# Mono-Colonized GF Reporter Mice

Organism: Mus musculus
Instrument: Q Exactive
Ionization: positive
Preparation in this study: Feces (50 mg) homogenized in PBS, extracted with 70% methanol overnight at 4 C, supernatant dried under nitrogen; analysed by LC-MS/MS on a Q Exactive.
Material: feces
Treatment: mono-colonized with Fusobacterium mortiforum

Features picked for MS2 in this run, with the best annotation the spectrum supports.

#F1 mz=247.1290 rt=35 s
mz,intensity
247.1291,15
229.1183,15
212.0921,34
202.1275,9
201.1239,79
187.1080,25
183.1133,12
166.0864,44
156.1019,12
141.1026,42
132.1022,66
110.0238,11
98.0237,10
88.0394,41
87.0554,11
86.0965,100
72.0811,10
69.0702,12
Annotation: Putatively aspartylleucine (C10H18N2O5, [M+H]+): CC(C)CC(NC(=O)C(N)CC(=O)O)C(=O)O Stereochemistry is not determined.
Peaks: 247.1291 C10H19N2O5+ precursor; 229.1183 C10H17N2O4+ (H2O lost); 212.0921 C10H14NO4+ (H2O + NH3 lost); 201.1239 C9H17N2O3+ (CH2O2 lost); 187.1080 C8H15N2O3+ (C2H4O2 lost); 183.1133 C9H15N2O2+ (CH2O2 + H2O lost); 166.0864 C9H12NO2+ (CH7NO3 lost); 156.1019 C8H14NO2+ (C2H5NO3 lost); 141.1026 C7H13N2O+; 132.1022 C6H14NO2+; 110.0238 C5H4NO2+; 98.0237 C4H4NO2+; 88.0394 C3H6NO2+; 87.0554 C3H7N2O+; 86.0965 C5H12N+; 72.0811 C4H10N+; 69.0702 C5H9+

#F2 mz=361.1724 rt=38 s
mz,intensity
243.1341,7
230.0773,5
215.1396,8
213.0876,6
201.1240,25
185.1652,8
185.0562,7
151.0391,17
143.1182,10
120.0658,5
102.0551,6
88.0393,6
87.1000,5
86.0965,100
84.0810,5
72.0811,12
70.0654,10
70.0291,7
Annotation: Likely formula C14H24N4O7 ([M+H]+, ion C14H25N4O7+).
Peaks: 243.1341 C11H19N2O4+; 230.0773 C8H12N3O5+; 215.1396 C10H19N2O3+; 213.0876 C9H13N2O4+; 201.1240 C9H17N2O3+; 185.1652 C10H21N2O+; 185.0562 C7H9N2O4+; 151.0391 C8H7O3+; 143.1182 C7H15N2O+; 120.0658 C4H10NO3+; 102.0551 C4H8NO2+; 88.0393 C3H6NO2+; 86.0965 C5H12N+; 84.0810 C5H10N+; 72.0811 C4H10N+; 70.0654 C4H8N+; 70.0291 C3H4NO+

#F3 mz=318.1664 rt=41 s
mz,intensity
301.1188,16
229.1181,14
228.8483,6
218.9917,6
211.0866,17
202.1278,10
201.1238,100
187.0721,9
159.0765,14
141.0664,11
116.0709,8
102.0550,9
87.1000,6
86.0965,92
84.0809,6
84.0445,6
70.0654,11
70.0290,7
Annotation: Likely formula C13H23N3O6 ([M+H]+, ion C13H24N3O6+).
Peaks: 229.1181 C10H17N2O4+ (C3H7NO2 lost); 201.1238 C9H17N2O3+; 187.0721 C7H11N2O4+; 159.0765 C6H11N2O3+; 141.0664 C6H9N2O2+; 116.0709 C5H10NO2+; 102.0550 C4H8NO2+; 86.0965 C5H12N+; 84.0809 C5H10N+; 84.0445 C4H6NO+; 70.0654 C4H8N+; 70.0290 C3H4NO+
Possible structures for C13H23N3O6 [M+H]+ (probability): Asp-Ile-Ala, CCC(C)C(NC(=O)C(N)CC(=O)O)C(=O)NC(C)C(=O)O, p=0.16; Leu-Asp-Ala, CC(C)CC(N)C(=O)NC(CC(=O)O)C(=O)NC(C)C(=O)O, p=0.09; Asp-Leu-Ala, CC(C)CC(NC(=O)C(N)CC(=O)O)C(=O)NC(C)C(=O)O, p=0.07; Ile-Asp-Ala, CCC(C)C(N)C(=O)NC(CC(=O)O)C(=O)NC(C)C(=O)O, p=0.04; not listed, p=0.64

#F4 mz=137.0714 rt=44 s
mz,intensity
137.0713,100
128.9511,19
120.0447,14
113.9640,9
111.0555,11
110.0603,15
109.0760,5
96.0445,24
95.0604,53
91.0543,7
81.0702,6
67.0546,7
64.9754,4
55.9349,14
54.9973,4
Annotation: Composition C7H9N2O+; not identified further.
Peaks: 137.0713 C7H9N2O+ precursor; 120.0447 C7H6NO+ (NH3 lost); 111.0555 C5H7N2O+ (C2H2 lost); 110.0603 C6H8NO+ (HCN lost); 109.0760 C6H9N2+ (CO lost); 96.0445 C5H6NO+ (C2H3N lost); 95.0604 C5H7N2+ (C2H2O lost); 81.0702 C6H9+ (CN2O lost); 67.0546 C5H7+ (C2H2N2O lost)

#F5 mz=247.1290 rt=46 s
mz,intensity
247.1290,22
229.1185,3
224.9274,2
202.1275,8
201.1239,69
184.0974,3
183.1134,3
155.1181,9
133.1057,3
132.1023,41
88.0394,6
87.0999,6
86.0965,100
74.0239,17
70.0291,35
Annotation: Likely formula C10H18N2O5 ([M+H]+, ion C10H19N2O5+).
Peaks: 247.1290 C10H19N2O5+ precursor; 201.1239 C9H17N2O3+ (CH2O2 lost); 155.1181 C8H15N2O+ (C2H4O4 lost); 132.1023 C6H14NO2+; 88.0394 C3H6NO2+; 86.0965 C5H12N+; 74.0239 C2H4NO2+; 70.0291 C3H4NO+
Possible structures for C10H18N2O5 [M+H]+ (probability): beta-Aspartylleucine, CC(C)CC(NC(=O)CC(N)C(=O)O)C(=O)O, p=0.43; Asp-Ile, CCC(C)C(NC(=O)C(N)CC(=O)O)C(=O)O, p=0.03; not listed, p=0.54

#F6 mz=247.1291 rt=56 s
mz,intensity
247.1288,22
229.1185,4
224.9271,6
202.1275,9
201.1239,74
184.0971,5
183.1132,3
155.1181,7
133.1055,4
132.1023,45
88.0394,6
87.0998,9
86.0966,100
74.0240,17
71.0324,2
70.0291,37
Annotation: Composition C10H19N2O5+; not identified further.
Peaks: 247.1288 C10H19N2O5+ precursor; 201.1239 C9H17N2O3+ (CH2O2 lost); 184.0971 C9H14NO3+ (CH5NO2 lost); 155.1181 C8H15N2O+ (C2H4O4 lost); 132.1023 C6H14NO2+; 88.0394 C3H6NO2+; 86.0966 C5H12N+; 74.0240 C2H4NO2+; 70.0291 C3H4NO+

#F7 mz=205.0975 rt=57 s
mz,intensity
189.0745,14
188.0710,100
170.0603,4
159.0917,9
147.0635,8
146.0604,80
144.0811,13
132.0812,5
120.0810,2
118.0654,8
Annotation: Putatively Tryptophan (C11H12N2O2, [M+H]+): OC(=O)C(N)Cc1c[nH]c2ccccc12 Ambiguous: O=C(O)CNCc1c[nH]c2ccccc12 fits too.
Peaks: 188.0710 C11H10NO2+ (NH3 lost); 170.0603 C11H8NO+ (H2O + NH3 lost); 159.0917 C10H11N2+ (CH2O2 lost); 146.0604 C9H8NO+ (C2H5NO lost); 144.0811 C10H10N+ (CH3NO2 lost); 132.0812 C9H10N+ (C2H3NO2 lost); 118.0654 C8H8N+ (C3H5NO2 lost)

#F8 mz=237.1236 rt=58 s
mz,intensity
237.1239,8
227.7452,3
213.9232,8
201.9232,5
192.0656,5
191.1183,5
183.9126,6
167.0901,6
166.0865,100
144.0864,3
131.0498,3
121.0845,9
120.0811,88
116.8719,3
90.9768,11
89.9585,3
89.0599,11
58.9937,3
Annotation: Composition C12H17N2O3+; not identified further.
Peaks: 237.1239 C12H17N2O3+ precursor; 192.0656 C10H10NO3+ (C2H7N lost); 191.1183 C11H15N2O+ (CH2O2 lost); 166.0865 C9H12NO2+ (C3H5NO lost); 120.0811 C8H10N+
Possible structures for C12H16N2O3 [M+H]+ (probability): Ala-phe, CC(N)C(=O)NC(Cc1ccccc1)C(=O)O, p=0.29; 2-(ethylcarbamoylamino)-3-phenylpropanoic acid, CCNC(=O)NC(Cc1ccccc1)C(=O)O, p=0.08; beta-Ala-Phe, NCCC(=O)NC(Cc1ccccc1)C(=O)O, p=0.03; not listed, p=0.60

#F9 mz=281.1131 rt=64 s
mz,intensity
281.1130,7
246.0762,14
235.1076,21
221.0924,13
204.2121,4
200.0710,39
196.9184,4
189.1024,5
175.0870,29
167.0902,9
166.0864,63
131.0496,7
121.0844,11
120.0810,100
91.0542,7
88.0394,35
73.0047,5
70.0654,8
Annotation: [M+H]+, C13H16N2O5, NC(CC(=O)O)C(=O)NC(Cc1ccccc1)C(=O)O, Asp-Phe [level 2] Regioisomers cannot be ruled out by MS2.
Peaks: 281.1130 C13H17N2O5+ precursor; 246.0762 C13H12NO4+ (H2O + NH3 lost); 235.1076 C12H15N2O3+ (CH2O2 lost); 221.0924 C11H13N2O3+ (C2H4O2 lost); 200.0710 C12H10NO2+ (CH7NO3 lost); 189.1024 C11H13N2O+ (C2H4O4 lost); 175.0870 C10H11N2O+; 166.0864 C9H12NO2+; 131.0496 C9H7O+; 120.0810 C8H10N+ phenylalanine immonium; 91.0542 C7H7+ benzyl/tropylium; 88.0394 C3H6NO2+

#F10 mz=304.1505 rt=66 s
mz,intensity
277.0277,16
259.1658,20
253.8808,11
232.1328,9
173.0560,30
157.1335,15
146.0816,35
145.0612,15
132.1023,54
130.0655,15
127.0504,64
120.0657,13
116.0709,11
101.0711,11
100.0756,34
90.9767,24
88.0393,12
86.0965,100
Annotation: Likely formula C12H21N3O6 ([M+H]+, ion C12H22N3O6+).
Peaks: 173.0560 C6H9N2O4+; 157.1335 C8H17N2O+; 146.0816 C6H12NO3+; 145.0612 C5H9N2O3+; 132.1023 C6H14NO2+; 130.0655 C9H8N+; 127.0504 C5H7N2O2+; 120.0657 C4H10NO3+; 116.0709 C5H10NO2+; 101.0711 C4H9N2O+; 100.0756 C5H10NO+; 88.0393 C3H6NO2+; 86.0965 C5H12N+
Possible structures for C12H21N3O6 [M+H]+ (probability): Gly-Asp-Ile, CCC(C)C(NC(=O)C(CC(=O)O)NC(=O)CN)C(=O)O, p=0.08; Gly-Asp-Leu, CC(C)CC(NC(=O)C(CC(=O)O)NC(=O)CN)C(=O)O, p=0.06; not listed, p=0.86

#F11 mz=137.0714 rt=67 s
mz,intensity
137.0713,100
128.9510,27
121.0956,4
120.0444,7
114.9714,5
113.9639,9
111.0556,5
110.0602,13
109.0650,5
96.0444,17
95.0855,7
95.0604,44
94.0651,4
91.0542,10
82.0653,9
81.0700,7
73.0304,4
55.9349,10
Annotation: Composition C7H9N2O+; not identified further.
Peaks: 137.0713 C7H9N2O+ precursor; 120.0444 C7H6NO+ (NH3 lost); 111.0556 C5H7N2O+ (C2H2 lost); 110.0602 C6H8NO+ (HCN lost); 96.0444 C5H6NO+ (C2H3N lost); 95.0604 C5H7N2+ (C2H2O lost); 94.0651 C6H8N+ (HNCO lost); 82.0653 C5H8N+ (C2HNO lost); 81.0700 C6H9+ (CN2O lost)

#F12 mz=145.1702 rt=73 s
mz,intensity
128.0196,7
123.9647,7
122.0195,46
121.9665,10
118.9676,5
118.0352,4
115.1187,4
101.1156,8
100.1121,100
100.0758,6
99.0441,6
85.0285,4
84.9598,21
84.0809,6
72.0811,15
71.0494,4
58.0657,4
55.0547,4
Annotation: Likely formula C8H20N2 ([M+H]+, ion C8H21N2+). Likely class: Organonitrogen compounds.
Peaks: 100.1121 C6H14N+ (C2H7N lost); 72.0811 C4H10N+ (C4H11N lost)

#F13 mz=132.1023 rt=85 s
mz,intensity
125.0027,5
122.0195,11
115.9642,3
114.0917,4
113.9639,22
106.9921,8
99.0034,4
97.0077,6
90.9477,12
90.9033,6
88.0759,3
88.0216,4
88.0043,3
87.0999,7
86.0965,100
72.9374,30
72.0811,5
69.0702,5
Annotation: Likely formula C6H13NO2 ([M+H]+, ion C6H14NO2+).
Peaks: 86.0965 C5H12N+ (CH2O2 lost); 72.0811 C4H10N+ (C2H4O2 lost); 69.0702 C5H9+ (CH5NO2 lost)
Possible structures for C6H13NO2 [M+H]+ (probability): Leucine, CC(C)CC(N)C(=O)O, p=0.29; Isoleucine, CCC(C)C(N)C(=O)O, p=0.12; Norleucine, CCCCC(N)C(=O)O, p=0.05; not listed, p=0.54

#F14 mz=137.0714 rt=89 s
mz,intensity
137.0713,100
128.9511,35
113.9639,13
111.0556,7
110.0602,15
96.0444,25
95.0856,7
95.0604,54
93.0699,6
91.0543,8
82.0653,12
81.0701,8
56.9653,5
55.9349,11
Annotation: Composition C7H9N2O+; not identified further.
Peaks: 137.0713 C7H9N2O+ precursor; 111.0556 C5H7N2O+ (C2H2 lost); 110.0602 C6H8NO+ (HCN lost); 96.0444 C5H6NO+ (C2H3N lost); 95.0604 C5H7N2+ (C2H2O lost); 82.0653 C5H8N+ (C2HNO lost); 81.0701 C6H9+ (CN2O lost)

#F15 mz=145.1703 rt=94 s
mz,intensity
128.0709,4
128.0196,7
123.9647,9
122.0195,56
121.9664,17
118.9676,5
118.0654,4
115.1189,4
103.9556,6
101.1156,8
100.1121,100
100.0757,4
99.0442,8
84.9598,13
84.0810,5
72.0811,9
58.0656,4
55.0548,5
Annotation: Likely formula C8H20N2 ([M+H]+, ion C8H21N2+).
Peaks: 100.1121 C6H14N+ (C2H7N lost); 72.0811 C4H10N+ (C4H11N lost); 58.0656 C3H8N+ (C5H13N lost); 55.0548 C4H7+ (C4H14N2 lost)

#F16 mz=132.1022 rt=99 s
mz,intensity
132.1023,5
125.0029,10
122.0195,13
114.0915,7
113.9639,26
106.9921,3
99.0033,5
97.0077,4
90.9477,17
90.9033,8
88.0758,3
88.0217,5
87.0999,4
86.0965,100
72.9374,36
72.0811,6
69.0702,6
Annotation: Likely formula C6H13NO2 ([M+H]+, ion C6H14NO2+). Likely class: Carboxylic acids and derivatives.
Peaks: 132.1023 C6H14NO2+ precursor; 114.0915 C6H12NO+ (H2O lost); 86.0965 C5H12N+ (CH2O2 lost); 72.0811 C4H10N+ (C2H4O2 lost); 69.0702 C5H9+ (CH5NO2 lost)
Possible structures for C6H13NO2 [M+H]+ (probability): Leucine, CC(C)CC(N)C(=O)O, p=0.29; Isoleucine, CCC(C)C(N)C(=O)O, p=0.12; Norleucine, CCCCC(N)C(=O)O, p=0.05; not listed, p=0.54

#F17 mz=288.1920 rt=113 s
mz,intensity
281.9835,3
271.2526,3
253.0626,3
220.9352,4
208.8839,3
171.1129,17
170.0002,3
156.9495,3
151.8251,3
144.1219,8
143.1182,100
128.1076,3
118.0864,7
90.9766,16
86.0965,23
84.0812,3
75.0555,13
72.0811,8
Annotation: Likely formula C13H25N3O4 ([M+H]+, ion C13H26N3O4+).
Peaks: 171.1129 C8H15N2O2+; 143.1182 C7H15N2O+; 118.0864 C5H12NO2+; 86.0965 C5H12N+; 75.0555 C2H7N2O+; 72.0811 C4H10N+
Possible structures for C13H25N3O4 [M+H]+ (probability): Gly-Ile-Val, CCC(C)C(NC(=O)CN)C(=O)NC(C(=O)O)C(C)C, p=0.23; Gly-Leu-Val, CC(C)CC(NC(=O)CN)C(=O)NC(C(=O)O)C(C)C, p=0.07; not listed, p=0.70

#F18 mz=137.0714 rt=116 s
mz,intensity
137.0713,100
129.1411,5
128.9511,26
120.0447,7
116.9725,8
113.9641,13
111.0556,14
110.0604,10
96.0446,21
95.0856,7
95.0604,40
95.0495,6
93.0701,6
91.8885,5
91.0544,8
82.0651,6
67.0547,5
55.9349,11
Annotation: Composition C7H9N2O+; not identified further.
Peaks: 137.0713 C7H9N2O+ precursor; 120.0447 C7H6NO+ (NH3 lost); 111.0556 C5H7N2O+ (C2H2 lost); 110.0604 C6H8NO+ (HCN lost); 96.0446 C5H6NO+ (C2H3N lost); 95.0604 C5H7N2+ (C2H2O lost); 95.0495 C6H7O+ (CH2N2 lost); 82.0651 C5H8N+ (C2HNO lost); 67.0547 C5H7+ (C2H2N2O lost)

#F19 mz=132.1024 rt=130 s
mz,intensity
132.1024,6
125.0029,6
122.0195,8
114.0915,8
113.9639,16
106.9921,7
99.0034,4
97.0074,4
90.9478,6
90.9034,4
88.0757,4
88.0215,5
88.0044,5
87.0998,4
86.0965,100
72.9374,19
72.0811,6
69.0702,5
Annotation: Likely formula C6H13NO2 ([M+H]+, ion C6H14NO2+).
Peaks: 132.1024 C6H14NO2+ precursor; 114.0915 C6H12NO+ (H2O lost); 88.0757 C4H10NO+ (C2H4O lost); 86.0965 C5H12N+ (CH2O2 lost); 72.0811 C4H10N+ (C2H4O2 lost); 69.0702 C5H9+ (CH5NO2 lost)
Possible structures for C6H13NO2 [M+H]+ (probability): Leucine, CC(C)CC(N)C(=O)O, p=0.29; Isoleucine, CCC(C)C(N)C(=O)O, p=0.12; Norleucine, CCCCC(N)C(=O)O, p=0.05; not listed, p=0.54

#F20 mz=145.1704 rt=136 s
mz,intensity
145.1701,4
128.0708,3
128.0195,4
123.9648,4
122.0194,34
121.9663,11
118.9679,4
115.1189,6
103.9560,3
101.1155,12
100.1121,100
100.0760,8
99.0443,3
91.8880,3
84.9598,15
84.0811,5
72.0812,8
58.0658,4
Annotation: Likely formula C8H20N2 ([M+H]+, ion C8H21N2+). Likely class: Organonitrogen compounds.
Peaks: 145.1701 C8H21N2+ precursor; 100.1121 C6H14N+ (C2H7N lost); 72.0812 C4H10N+ (C4H11N lost); 58.0658 C3H8N+ (C5H13N lost)

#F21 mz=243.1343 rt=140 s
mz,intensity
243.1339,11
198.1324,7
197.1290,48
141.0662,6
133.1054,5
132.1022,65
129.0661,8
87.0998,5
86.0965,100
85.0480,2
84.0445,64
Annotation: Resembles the [M+H]+ spectrum of Pyroglutamylvaline (CC(C)C(NC(=O)C1CCC(=O)N1)C(=O)O, m/z 229.1183); the precursor differs by +CH2. (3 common, 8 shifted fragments) Likely C11H18N2O4, observed as [M+H]+. Most simply one more CH2 (methylated form or homolog), position undetermined. The link is tentative.
Peaks: 243.1339 C11H19N2O4+ precursor; 197.1290 C10H17N2O2+ (CH2O2 lost); 132.1022 C6H14NO2+; 129.0661 C5H9N2O2+; 86.0965 C5H12N+; 84.0445 C4H6NO+

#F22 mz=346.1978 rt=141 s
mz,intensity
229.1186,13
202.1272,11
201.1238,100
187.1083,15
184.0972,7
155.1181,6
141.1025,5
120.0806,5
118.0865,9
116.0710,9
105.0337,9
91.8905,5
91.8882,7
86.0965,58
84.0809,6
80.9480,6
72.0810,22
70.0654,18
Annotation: Likely formula C15H27N3O6 ([M+H]+, ion C15H28N3O6+).
Peaks: 229.1186 C10H17N2O4+; 201.1238 C9H17N2O3+; 187.1083 C8H15N2O3+; 184.0972 C9H14NO3+; 155.1181 C8H15N2O+; 141.1025 C7H13N2O+; 120.0806 C8H10N+; 118.0865 C5H12NO2+; 116.0710 C5H10NO2+; 105.0337 C7H5O+; 86.0965 C5H12N+; 84.0809 C5H10N+; 72.0810 C4H10N+; 70.0654 C4H8N+
Possible structures for C15H27N3O6 [M+H]+ (probability): Leu-Asp-Val, CC(C)CC(N)C(=O)NC(CC(=O)O)C(=O)NC(C(=O)O)C(C)C, p=0.14; Asp-Leu-Val, CC(C)CC(NC(=O)C(N)CC(=O)O)C(=O)NC(C(=O)O)C(C)C, p=0.13; Asp-Ile-Val, CCC(C)C(NC(=O)C(N)CC(=O)O)C(=O)NC(C(=O)O)C(C)C, p=0.08; Ile-Asp-Val, CCC(C)C(N)C(=O)NC(CC(=O)O)C(=O)NC(C(=O)O)C(C)C, p=0.05; not listed, p=0.60

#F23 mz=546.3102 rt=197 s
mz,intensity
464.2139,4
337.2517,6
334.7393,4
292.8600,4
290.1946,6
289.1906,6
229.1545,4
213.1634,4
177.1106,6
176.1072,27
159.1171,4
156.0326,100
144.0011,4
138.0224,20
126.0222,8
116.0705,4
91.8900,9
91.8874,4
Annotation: Likely formula C27H47NO8S ([M+H]+, ion C27H48NO8S+).
Peaks: 290.1946 C18H28NS+; 176.1072 C11H14NO+; 156.0326 C3H10NO4S+; 138.0224 C3H8NO3S+; 126.0222 C2H8NO3S+; 116.0705 C5H10NO2+
Possible structures for C27H47NO8S [M+H]+ (probability): CC(CCC(=O)NC(CO)CS(=O)(=O)O)C1CCC2C3C(O)CC4CC(O)CCC4(C)C3CC(O)C12C, p=0.19; CC(CCC(=O)NC(CO)CS(=O)(=O)O)C1CCC2C3C(O)C(O)C4CC(O)CCC4(C)C3CCC12C (in silico), p=0.07; not listed, p=0.74

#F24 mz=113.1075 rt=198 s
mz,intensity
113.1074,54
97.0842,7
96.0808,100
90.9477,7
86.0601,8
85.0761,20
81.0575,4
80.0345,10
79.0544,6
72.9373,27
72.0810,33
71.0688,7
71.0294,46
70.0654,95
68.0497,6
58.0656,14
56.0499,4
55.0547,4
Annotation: Composition C6H13N2+; not identified further.
Peaks: 113.1074 C6H13N2+ precursor; 96.0808 C6H10N+ (NH3 lost); 85.0761 C4H9N2+ (C2H4 lost); 72.0810 C4H10N+ (C2H3N lost); 70.0654 C4H8N+ (C2H5N lost); 68.0497 C4H6N+ (C2H7N lost); 58.0656 C3H8N+ (C3H5N lost); 55.0547 C4H7+ (C2H6N2 lost)

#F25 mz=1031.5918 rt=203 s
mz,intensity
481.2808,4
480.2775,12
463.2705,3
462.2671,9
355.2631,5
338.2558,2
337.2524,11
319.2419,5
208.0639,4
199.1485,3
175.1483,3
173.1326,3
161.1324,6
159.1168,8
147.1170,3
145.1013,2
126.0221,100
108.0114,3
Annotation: Composition C52H91N2O14S2+; not identified further.
Peaks: 462.2671 C26H40NO4S+; 355.2631 C24H35O2+; 208.0639 C7H14NO4S+; 161.1324 C12H17+; 159.1168 C12H15+; 126.0221 C2H8NO3S+
Possible structures for C26H45NO7S [2M+H]+ (probability): taurohyocholic acid, CC(CCC(=O)NCCS(=O)(=O)O)C1CCC2C3C(O)C(O)C4CC(O)CCC4(C)C3CCC12C, p=0.30; not listed, p=0.70

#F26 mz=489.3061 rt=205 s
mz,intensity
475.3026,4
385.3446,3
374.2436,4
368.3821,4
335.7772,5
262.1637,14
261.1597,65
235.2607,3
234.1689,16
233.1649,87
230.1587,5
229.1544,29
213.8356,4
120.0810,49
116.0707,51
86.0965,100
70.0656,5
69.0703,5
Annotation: Likely formula C26H40N4O5 ([M+H]+, ion C26H41N4O5+).
Peaks: 261.1597 C15H21N2O2+; 233.1649 C14H21N2O+; 229.1544 C11H21N2O3+; 120.0810 C8H10N+; 116.0707 C5H10NO2+; 86.0965 C5H12N+; 70.0656 C4H8N+; 69.0703 C5H9+
Possible structures for C26H40N4O5 [M+H]+ (probability): CCC(C)C(N)C(=O)NC(Cc1ccccc1)C(=O)NC(C(=O)N1CCCC1C(=O)O)C(C)CC (in silico), p=0.09; CCC(C)C(N)C(=O)NC(Cc1ccccc1)C(=O)NC(CC(C)C)C(=O)N1CCCC1C(=O)O (in silico), p=0.03; CCC(C)C(NC(=O)C(Cc1ccccc1)NC(=O)C(N)CC(C)C)C(=O)N1CCCC1C(=O)O (in silico), p=0.03; not listed, p=0.85

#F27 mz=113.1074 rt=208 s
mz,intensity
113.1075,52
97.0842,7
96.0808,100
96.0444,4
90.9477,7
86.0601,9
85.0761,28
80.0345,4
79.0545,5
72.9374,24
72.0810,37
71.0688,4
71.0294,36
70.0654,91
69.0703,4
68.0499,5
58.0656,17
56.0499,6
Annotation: Composition C6H13N2+; not identified further.
Peaks: 113.1075 C6H13N2+ precursor; 96.0808 C6H10N+ (NH3 lost); 85.0761 C4H9N2+ (C2H4 lost); 72.0810 C4H10N+ (C2H3N lost); 70.0654 C4H8N+ (C2H5N lost); 68.0499 C4H6N+ (C2H7N lost); 58.0656 C3H8N+ (C3H5N lost); 56.0499 C3H6N+ (C3H7N lost)

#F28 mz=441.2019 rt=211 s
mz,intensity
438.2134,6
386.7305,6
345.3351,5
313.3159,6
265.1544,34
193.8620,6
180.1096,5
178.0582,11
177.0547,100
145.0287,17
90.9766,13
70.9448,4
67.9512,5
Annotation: C24H28N2O6, seen as [M+H]+; assigned to Diferuloyl putrescine, COc1cc(C=CC(=O)NCCCCNC(=O)C=Cc2ccc(O)c(OC)c2)ccc1O.
Peaks: 265.1544 C14H21N2O3+; 177.0547 C10H9O3+ feruloyl acylium; 145.0287 C9H5O2+
Possible structures for C24H28N2O6 [M+H]+ (probability): Diferuloyl putrescine, COc1cc(C=CC(=O)NCCCCNC(=O)C=Cc2ccc(O)c(OC)c2)ccc1O, p=0.91; not listed, p=0.09

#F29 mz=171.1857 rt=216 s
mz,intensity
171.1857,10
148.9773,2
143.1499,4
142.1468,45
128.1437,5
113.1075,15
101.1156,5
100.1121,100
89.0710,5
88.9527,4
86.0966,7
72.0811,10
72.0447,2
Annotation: Likely formula C10H22N2 ([M+H]+, ion C10H23N2+).
Peaks: 171.1857 C10H23N2+ precursor; 128.1437 C8H18N+ (C2H5N lost); 113.1075 C6H13N2+ (C4H10 lost); 100.1121 C6H14N+ (C4H9N lost); 86.0966 C5H12N+ (C5H11N lost); 72.0811 C4H10N+ (C6H13N lost)
Possible structures for C10H22N2 [M+H]+ (probability): N,N,N',N'-tetraethylethene-1,2-diamine, CCN(C=CN(CC)CC)CC, p=0.17; not listed, p=0.83
